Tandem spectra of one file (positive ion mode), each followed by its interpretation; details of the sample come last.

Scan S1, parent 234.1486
216.138 [100%] [C14H18NO+ (H2O lost)]
201.114 [61%]
215.125 [56%]
234.152 [34%]
173.082 [33%]
197.117 [31%]
217.139 [22%]
133.101 [19%] [C10H13+]
162.053 [17%]
172.075 [17%] [C11H10NO+ (C3H10O lost)]
161.096 [15%] [C11H13O+ (C3H7NO lost)]
179.107 [14%] [C11H15O2+ (C3H5N lost)]
202.124 [13%] [C13H16NO+ (CH4O lost)]
169.122 [11%] [C10H17O2+ (C4H3N lost)]
186.090 [11%]
182.101 [9%]
134.067 [8%]
180.117 [8%]
109.102 [7%] [C8H13+]
121.028 [6%] [C7H5O2+]
183.981 [6%]
109.058 [6%]
Result: The ion is C14H20NO2+. Retention 2.7 min.

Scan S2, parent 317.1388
281.118 [100%] [C18H17O3+ (2 H2O lost)]
133.065 [69%] [C9H9O+]
107.050 [29%] [C7H7O+]
263.107 [19%] [C18H15O2+ (3 H2O lost)]
187.076 [18%] [C12H11O2+]
239.108 [15%] [C16H15O2+ (C2H6O3 lost)]
161.057 [15%]
205.087 [12%] [C12H13O3+]
145.067 [12%]
282.118 [12%]
179.068 [6%]
315.185 [6%]
131.078 [5%]
159.079 [5%]
189.122 [4%]
120.080 [4%]
150.062 [4%]
110.075 [4%]
269.198 [3%]
274.148 [3%]
136.040 [3%]
298.179 [3%]
Result: C18H21O5+; most likely C18H20O5 as [M+H]+. No structure assigned. Retention 2.8 min.

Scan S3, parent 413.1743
283.112 [100%] [C13H19N2O3S+]
149.073 [36%] [C5H13N2OS+]
395.164 [32%] [C19H27N2O5S+ (H2O lost)]
206.080 [27%] [C11H12NO3+]
413.180 [10%]
284.113 [9%]
86.098 [9%] [C5H12N+]
411.215 [8%]
261.126 [7%]
136.077 [6%]
285.115 [6%]
410.853 [5%]
396.168 [5%]
164.068 [5%]
207.080 [4%]
212.076 [4%] [C10H14NO2S+]
397.159 [4%]
120.046 [4%]
142.089 [4%]
166.084 [4%]
218.081 [4%]
120.083 [4%]
Result: C19H29N2O6S+; most likely C19H28N2O6S as [M+H]+. No structure assigned. Retention 2.8 min.
Candidates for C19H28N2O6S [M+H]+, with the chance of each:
- CC(C)(CO)C(O)C(=O)NCCC(=O)NCCSC(=O)Cc1ccc(O)cc1 (in silico), p=19%
- something else, p=81%

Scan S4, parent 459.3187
459.319 [100%] [precursor]
233.149 [94%] [C10H21N2O4+]
199.179 [38%] [C11H23N2O+]
86.097 [35%] [C5H12N+]
227.176 [29%] [C12H23N2O2+]
328.223 [24%] [C16H30N3O4+]
120.081 [14%] [C8H10N+]
234.155 [14%]
187.144 [14%] [C9H19N2O2+]
457.235 [10%]
132.102 [8%] [C6H14NO2+]
441.306 [7%] [C22H41N4O5+ (H2O lost)]
457.201 [7%]
201.128 [7%] [C14H17O+]
215.140 [7%] [C10H19N2O3+]
102.055 [6%] [C4H8NO2+]
258.117 [6%]
441.214 [6%]
136.061 [6%] [C4H10NO4+]
384.204 [6%]
457.787 [6%]
291.067 [6%]
Result: C22H43N4O6+; most likely C22H42N4O6 as [M+H]+. No structure assigned. Class: Polypeptides. Retention 2.9 min.

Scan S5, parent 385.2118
385.211 [100%] [precursor]
220.134 [42%] [C13H18NO2+]
237.160 [38%] [C13H21N2O2+]
238.163 [12%]
121.064 [8%] [C8H9O+]
221.135 [7%]
86.097 [5%] [C5H12N+]
383.206 [5%]
149.060 [3%] [C9H9O2+]
205.129 [3%]
219.152 [3%]
383.152 [2%]
310.192 [2%]
367.184 [2%]
107.048 [2%]
365.232 [2%]
220.028 [2%]
347.181 [2%]
118.086 [2%]
201.116 [2%]
177.125 [1%]
320.737 [1%]
Result: The ion is C22H29N2O4+. Retention 3.0 min.

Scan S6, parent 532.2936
496.273 [100%] [C26H42NO6S+ (2 H2O lost)]
514.285 [47%] [C26H44NO7S+ (H2O lost)]
335.237 [38%] [C24H31O+]
478.262 [38%] [C26H40NO5S+ (3 H2O lost)]
497.275 [27%]
126.021 [26%] [C2H8NO3S+]
460.253 [17%] [C26H38NO4S+ (H8O4 lost)]
532.297 [16%] [precursor]
208.065 [16%] [C7H14NO4S+]
353.249 [14%]
196.028 [9%] [C5H10NO5S+]
515.287 [9%]
211.147 [7%] [C16H19+]
479.274 [7%]
498.272 [7%]
293.227 [7%]
530.275 [7%]
173.134 [6%]
86.097 [6%] [C5H12N+]
227.138 [6%]
336.242 [6%]
225.164 [6%] [C17H21+]
Result: C26H46NO8S+; most likely C26H45NO8S as [M+H]+. No structure assigned. Class: Steroids and steroid derivatives. Retention 3.1 min.

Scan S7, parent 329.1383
209.081 [100%] [C11H13O4+]
133.065 [68%] [C9H9O+]
311.129 [66%] [C19H19O4+ (H2O lost)]
191.071 [56%] [C11H11O3+]
269.116 [42%] [C17H17O3+ (C2H4O2 lost)]
312.127 [32%]
327.123 [25%]
109.104 [23%]
163.075 [22%] [C10H11O2+]
127.111 [20%] [C8H15O+]
137.061 [18%] [C8H9O2+]
251.157 [17%]
210.079 [17%]
105.070 [15%] [C8H9+]
235.173 [15%]
227.115 [15%]
311.232 [12%]
157.103 [11%]
275.194 [11%]
285.120 [11%]
293.116 [11%] [C19H17O3+ (2 H2O lost)]
161.070 [10%]
Result: The ion is C19H21O5+. Retention 3.1 min.

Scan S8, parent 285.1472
107.050 [100%] [C7H7O+]
267.139 [76%] [C18H19O2+ (H2O lost)]
159.081 [67%] [C11H11O+]
133.065 [55%] [C9H9O+]
147.080 [36%] [C10H11O+]
173.102 [14%]
145.094 [13%]
133.100 [12%] [C10H13+]
268.146 [12%]
193.055 [12%]
121.066 [11%] [C8H9O+]
164.113 [9%]
232.007 [9%]
120.955 [8%]
125.095 [8%] [C8H13O+]
154.077 [8%]
167.141 [8%]
163.153 [8%]
115.049 [8%]
139.040 [8%] [C7H7O3+]
244.117 [8%]
119.082 [7%]
Result: Ion formula probably C18H21O3+. Retention 3.4 min.

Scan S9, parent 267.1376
267.137 [100%] [precursor]
107.049 [88%] [C7H7O+]
133.065 [66%] [C9H9O+]
121.066 [17%] [C8H9O+]
135.080 [15%] [C9H11O+]
147.083 [13%]
173.100 [13%]
121.105 [11%]
157.065 [10%] [C11H9O+]
233.131 [10%]
95.054 [9%]
156.068 [9%]
161.103 [9%]
216.096 [9%]
207.105 [8%]
167.153 [8%]
243.122 [8%]
243.097 [7%]
245.007 [7%]
159.080 [7%] [C11H11O+]
126.055 [7%]
146.071 [7%]
Result: The ion is C18H19O2+. Retention 3.4 min.
Candidates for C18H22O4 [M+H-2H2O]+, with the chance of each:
- Enterodiol, OCC(Cc1cccc(O)c1)C(CO)Cc1cccc(O)c1, p=30%
- something else, p=70%

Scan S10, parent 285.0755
285.075 [100%] [precursor]
270.054 [12%]
242.060 [9%]
229.087 [3%] [C14H13O3+ (C2O2 lost)]
186.067 [3%]
197.061 [2%] [C13H9O2+ (C3H4O3 lost)]
169.064 [2%] [C12H9O+]
225.053 [2%]
120.077 [1%]
265.138 [1%]
272.062 [1%]
271.048 [1%]
222.088 [1%]
276.118 [1%]
79.056 [1%]
130.073 [1%]
241.140 [1%]
248.185 [1%]
272.125 [1%]
174.976 [1%]
256.137 [1%]
86.100 [1%]
Result: The ion is C16H13O5+. Retention 3.4 min.

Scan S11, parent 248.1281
116.070 [100%] [C5H10NO2+]
248.127 [81%] [precursor]
105.070 [24%] [C8H9+]
202.125 [21%]
111.080 [18%] [C7H11O+]
98.056 [13%]
142.078 [12%]
151.041 [12%]
187.106 [12%]
238.121 [12%]
167.091 [11%]
227.061 [11%]
127.025 [10%]
187.044 [10%]
143.983 [9%]
151.152 [9%]
190.135 [9%]
201.132 [9%]
173.111 [8%]
177.166 [8%]
149.116 [6%]
Result: C14H18NO3+; most likely C14H17NO3 as [M+H]+. No structure assigned. Class: Carboxylic acids and derivatives. Retention 3.5 min.
Candidates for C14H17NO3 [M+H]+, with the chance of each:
- 1-(3-phenylpropanoyl)pyrrolidine-2-carboxylic acid, O=C(O)C1CCCN1C(=O)CCc1ccccc1, p=39%
- something else, p=61%

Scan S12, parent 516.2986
480.277 [100%] [C26H42NO5S+ (2 H2O lost)]
126.023 [44%] [C2H8NO3S+]
462.267 [42%] [C26H40NO4S+ (3 H2O lost)]
481.282 [29%]
498.288 [28%] [C26H44NO6S+ (H2O lost)]
337.251 [22%] [C24H33O+]
463.271 [15%]
355.264 [10%]
482.280 [9%]
319.242 [8%] [C24H31+]
208.065 [7%] [C7H14NO4S+]
161.133 [6%] [C12H17+]
499.290 [6%]
516.300 [6%] [precursor]
159.118 [6%] [C12H15+]
199.147 [6%] [C15H19+]
338.259 [6%]
211.151 [5%] [C13H23S+]
175.149 [5%] [C13H19+]
177.126 [4%]
464.266 [4%]
147.115 [4%]
Result: [M+H]+ of C26H45NO7S: taurohyocholic acid, CC(CCC(=O)NCCS(=O)(=O)O)C1CCC2C3C(O)C(O)C4CC(O)CCC4(C)C3CCC12C, or an isomer much like it. Class: Steroids and steroid derivatives. Retention 3.5 min.
Candidates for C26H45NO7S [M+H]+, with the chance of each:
- taurohyocholic acid, CC(CCC(=O)NCCS(=O)(=O)O)C1CCC2C3C(O)C(O)C4CC(O)CCC4(C)C3CCC12C, p=28%
- CC(CCC(=O)NCCS(=O)(=O)O)C1CCC2C3CC(O)C4CC(O)CCC4(C)C3CC(O)C12C, p=7%
- CC(CCC(=O)NCCS(=O)(=O)O)C1CCC2C3(O)CCC4CC(O)CCC4(C)C3CC(O)C12C, p=5%
- something else, p=60%

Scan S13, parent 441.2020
177.054 [100%] [C10H9O3+]
441.201 [39%] [precursor]
265.154 [32%] [C14H21N2O3+]
145.029 [28%] [C9H5O2+]
178.061 [6%]
117.030 [4%] [C3H5N2O3+]
266.160 [4%]
248.122 [4%]
Result: Formula C24H28N2O6, ion [M+H]+. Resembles Diferuloyl putrescine (COc1cc(C=CC(=O)NCCCCNC(=O)C=Cc2ccc(O)c(OC)c2)ccc1O) but not peak for peak; possibly an isomer. Retention 3.6 min.

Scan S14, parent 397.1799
267.116 [100%] [C13H19N2O2S+]
379.168 [38%] [C19H27N2O4S+ (H2O lost)]
190.083 [28%]
149.074 [20%] [C5H13N2OS+]
268.122 [14%]
395.240 [8%]
132.048 [7%] [C5H10NOS+]
380.178 [5%]
184.101 [4%]
395.288 [4%]
148.076 [4%] [C9H10NO+]
377.277 [4%]
359.267 [4%]
196.080 [4%]
120.052 [4%]
159.062 [4%]
377.242 [3%]
85.063 [3%]
191.088 [3%]
360.203 [3%]
381.308 [3%]
147.115 [3%]
Result: C19H29N2O5S+; most likely C19H28N2O5S as [M+H]+. No structure assigned. Retention 3.7 min.
Candidates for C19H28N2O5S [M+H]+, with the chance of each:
- CC(C)(CO)C(O)C(=O)NCCC(=O)NCCSC(=O)Cc1ccccc1 (in silico), p=22%
- something else, p=78%

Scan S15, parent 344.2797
308.258 [100%] [C19H34NO2+ (2 H2O lost)]
326.268 [49%] [C19H36NO3+ (H2O lost)]
290.247 [13%] [C19H32NO+ (3 H2O lost)]
309.263 [12%]
278.250 [12%] [C18H32NO+ (CH6O3 lost)]
82.066 [10%] [C5H8N+]
327.268 [9%]
93.070 [8%] [C7H9+]
177.162 [8%] [C13H21+]
181.161 [6%]
344.281 [5%] [precursor]
326.235 [5%]
333.183 [5%]
107.050 [5%] [C7H7O+]
311.164 [4%]
291.238 [4%]
133.101 [4%]
126.090 [4%]
136.074 [3%]
273.222 [3%]
112.075 [3%]
202.138 [3%]
Result: The ion is C19H38NO4+. Retention 3.8 min.

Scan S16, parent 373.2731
373.273 [100%] [precursor]
355.262 [33%] [C24H35O2+ (H2O lost)]
261.184 [12%] [C17H25O2+]
213.164 [8%] [C16H21+]
187.150 [7%]
356.265 [7%]
247.172 [6%]
337.257 [6%]
159.117 [6%] [C12H15+]
133.103 [6%]
157.099 [5%]
121.101 [5%] [C9H13+]
232.096 [5%]
338.270 [5%]
119.085 [5%] [C9H11+]
147.115 [4%]
216.159 [4%]
199.147 [4%] [C15H19+]
371.209 [4%]
250.101 [3%]
238.185 [3%]
235.172 [3%]
Result: The ion is C24H37O3+. Class: Steroids and steroid derivatives. Retention 3.8 min.

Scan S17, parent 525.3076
120.081 [100%] [C8H10N+]
525.311 [92%] [precursor]
279.173 [89%]
247.144 [78%] [C14H19N2O2+]
219.150 [64%] [C13H19N2O+]
86.097 [58%] [C5H12N+]
360.232 [39%] [C25H30NO+]
361.235 [23%] [C22H33O4+]
280.172 [18%]
220.158 [11%]
121.083 [11%]
185.166 [11%] [C10H21N2O+]
166.085 [10%]
178.090 [10%]
213.157 [10%]
523.289 [9%]
219.107 [9%] [C7H15N4O4+]
473.374 [8%]
248.148 [8%]
507.181 [8%]
139.079 [8%]
161.137 [8%]
Result: C29H41N4O5+; most likely C29H40N4O5 as [M+H]+. No structure assigned. Retention 3.8 min.
Candidates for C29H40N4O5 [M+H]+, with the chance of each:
- CC(C)CC(NC(=O)C(NC(=O)C(N)Cc1ccccc1)C(C)C)C(=O)NC(Cc1ccccc1)C(=O)O (in silico), p=18%
- CCC(C)C(NC(=O)C(NC(=O)C(N)Cc1ccccc1)C(C)C)C(=O)NC(Cc1ccccc1)C(=O)O (in silico), p=5%
- something else, p=77%

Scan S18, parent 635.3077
635.309 [100%] [precursor]
339.134 [64%] [C19H19N2O4+]
337.117 [50%] [C19H17N2O4+]
603.283 [49%] [C33H39N4O7+ (CH4O lost)]
478.198 [27%]
297.124 [25%] [C17H17N2O3+]
462.202 [24%] [C26H28N3O5+]
369.144 [22%] [C20H21N2O5+]
371.159 [22%]
338.122 [22%]
166.087 [19%] [C9H12NO2+]
309.121 [18%]
604.288 [17%]
479.204 [17%] [C28H31O7+]
494.224 [15%]
510.223 [15%] [C27H32N3O7+]
310.128 [13%] [C15H20NO6+]
468.250 [12%]
340.140 [12%]
536.227 [11%] [C30H34NO8+ (C4H9N3 lost)]
370.152 [11%] [C17H24NO8+]
279.114 [11%] [C17H15N2O2+]
Result: C34H43N4O8+; most likely C34H42N4O8 as [M+H]+. No structure assigned. Class: Tetrapyrroles and derivatives. Retention 3.9 min.
Candidates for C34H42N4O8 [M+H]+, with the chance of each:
- CCC1=C(C)C(Cc2[nH]c(C3c4[nH]c(CC5NC(=O)C(C)=C5CCO)c(C)c4C(=O)C3C(=O)OC)c(CCC(=O)O)c2C)NC1=O (in silico), p=21%
- something else, p=79%

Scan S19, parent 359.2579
359.260 [100%] [precursor]
341.248 [82%] [C23H33O2+ (H2O lost)]
323.237 [24%] [C23H31O+ (2 H2O lost)]
342.252 [21%]
199.146 [16%]
171.118 [15%] [C13H15+]
357.245 [14%]
341.213 [14%]
135.117 [13%] [C10H15+]
213.129 [13%] [C15H17O+]
161.136 [12%]
281.229 [12%] [C21H29+ (C2H6O3 lost)]
147.117 [10%] [C11H15+]
159.116 [10%] [C12H15+]
149.132 [10%] [C11H17+]
233.154 [9%] [C15H21O2+]
343.267 [9%]
107.087 [9%]
175.148 [9%] [C13H19+]
175.109 [8%]
173.126 [8%]
277.213 [8%]
Result: The ion is C23H35O3+. Retention 4.1 min.

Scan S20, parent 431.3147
395.294 [100%] [C27H39O2+ (2 H2O lost)]
413.306 [90%] [C27H41O3+ (H2O lost)]
429.262 [82%]
431.316 [42%] [precursor]
141.092 [22%] [C8H13O2+]
414.311 [17%]
159.116 [16%] [C12H15+]
271.206 [14%] [C19H27O+]
396.301 [12%]
147.115 [12%]
221.153 [12%] [C14H21O2+]
253.192 [11%]
185.132 [9%] [C14H17+]
255.208 [9%]
377.277 [9%]
209.151 [8%]
161.134 [8%] [C12H17+]
301.216 [8%] [C20H29O2+]
95.086 [7%] [C7H11+]
385.302 [7%]
171.118 [7%] [C13H15+]
149.134 [7%] [C11H17+]
Result: The ion is C27H43O4+. Retention 4.2 min.

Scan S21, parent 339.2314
339.231 [100%] [precursor]
257.154 [48%] [C17H21O2+ (C6H10 lost)]
321.223 [40%] [C23H29O+ (H2O lost)]
231.140 [26%] [C15H19O2+]
171.120 [18%]
169.099 [16%]
271.169 [14%] [C18H23O2+ (C5H8 lost)]
131.087 [10%] [C10H11+]
277.191 [10%]
196.125 [10%]
143.082 [9%]
195.118 [9%] [C15H15+]
213.130 [9%]
121.103 [9%]
239.146 [9%]
167.086 [8%] [C13H11+]
279.215 [8%]
301.219 [8%]
221.128 [8%]
322.215 [8%]
197.134 [8%] [C15H17+]
258.158 [8%]
Result: The ion is C23H31O2+. This ion alone may not settle the call. Retention 4.3 min.

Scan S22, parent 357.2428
357.243 [100%] [precursor]
339.234 [56%] [C23H31O2+ (H2O lost)]
321.221 [43%] [C23H29O+ (2 H2O lost)]
340.237 [24%]
213.125 [24%]
197.132 [18%] [C15H17+]
231.142 [14%]
277.197 [12%] [C21H25+ (C2H8O3 lost)]
143.086 [12%] [C11H11+]
297.183 [11%] [C20H25O2+ (C3H8O lost)]
293.227 [10%] [C22H29+ (CH2O2 + H2O lost)]
183.118 [10%] [C14H15+]
181.105 [9%]
169.100 [8%] [C13H13+]
133.102 [8%] [C10H13+]
185.126 [8%]
255.174 [8%] [C18H23O+]
311.236 [8%] [C22H31O+ (CH2O2 lost)]
119.085 [8%] [C9H11+]
211.116 [7%]
297.217 [7%]
149.135 [7%]
Result: The ion is C23H33O3+. Class: Steroids and steroid derivatives. Retention 4.3 min.

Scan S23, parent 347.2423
293.212 [100%] [C18H29O3+ (3 H2O lost)]
311.222 [68%] [C18H31O4+ (2 H2O lost)]
275.201 [43%] [C18H27O2+ (H8O4 lost)]
294.217 [19%]
312.222 [16%]
265.217 [12%] [C17H29O2+ (CH6O4 lost)]
247.207 [10%] [C17H27O+]
131.087 [7%] [C10H11+]
276.201 [6%]
293.168 [5%]
139.112 [5%] [C9H15O+]
133.101 [5%] [C10H13+]
173.122 [5%]
167.108 [4%] [C10H15O2+]
95.086 [4%] [C7H11+]
311.162 [4%]
239.181 [4%]
109.102 [3%]
257.193 [3%]
123.115 [3%]
123.079 [3%]
187.141 [3%]
Result: C18H35O6+; most likely C18H34O6 as [M+H]+. No structure assigned. Class: Fatty Acyls. Retention 4.3 min.
Candidates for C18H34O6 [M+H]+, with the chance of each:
- Phloionic acid, O=C(O)CCCCCCCC(O)C(O)CCCCCCCC(=O)O, p=46%
- 13-(2,3-dihydroxycyclopentyl)-6,7-dihydroxytridecanoic acid, O=C(O)CCCCC(O)C(O)CCCCCCC1CCC(O)C1O, p=3%
- something else, p=51%

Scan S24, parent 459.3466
441.339 [100%] [C29H45O3+ (H2O lost)]
459.344 [82%] [precursor]
159.117 [70%] [C12H15+]
423.329 [59%] [C29H43O2+ (2 H2O lost)]
187.148 [54%] [C14H19+]
161.132 [52%] [C12H17+]
173.131 [50%] [C13H17+]
213.164 [46%] [C16H21+]
185.133 [44%] [C14H17+]
424.326 [44%]
442.339 [41%]
405.310 [39%]
231.168 [34%]
219.177 [33%]
145.097 [32%]
187.111 [32%] [C13H15O+]
411.328 [31%] [C28H43O2+ (CH4O2 lost)]
149.133 [30%] [C11H17+]
229.167 [28%]
133.099 [26%]
375.303 [26%] [C28H39+ (CH8O4 lost)]
214.129 [25%]
Result: The ion is C29H47O4+. Retention 4.4 min.

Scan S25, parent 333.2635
279.232 [100%] [C18H31O2+ (3 H2O lost)]
297.242 [58%] [C18H33O3+ (2 H2O lost)]
261.219 [15%] [C18H29O+ (H8O4 lost)]
280.239 [12%]
81.071 [12%]
95.087 [11%]
298.246 [10%]
135.116 [9%] [C10H15+]
123.117 [9%] [C9H15+]
149.059 [8%]
137.133 [6%] [C10H17+]
331.201 [6%]
119.085 [5%] [C9H11+]
109.098 [5%]
107.086 [5%] [C8H11+]
121.100 [5%] [C9H13+]
85.063 [4%]
251.238 [4%] [C17H31O+ (CH6O4 lost)]
333.262 [4%] [precursor]
139.113 [4%]
125.095 [4%]
149.140 [4%]
Result: C18H37O5+; most likely C18H36O5 as [M+H]+. No structure assigned. Retention 4.4 min.

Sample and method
Source: Mus musculus
Instrument: Bruker impact HD (Q-TOF)
Sample: time: embryonic day 17.5; material: cecum
Dataset: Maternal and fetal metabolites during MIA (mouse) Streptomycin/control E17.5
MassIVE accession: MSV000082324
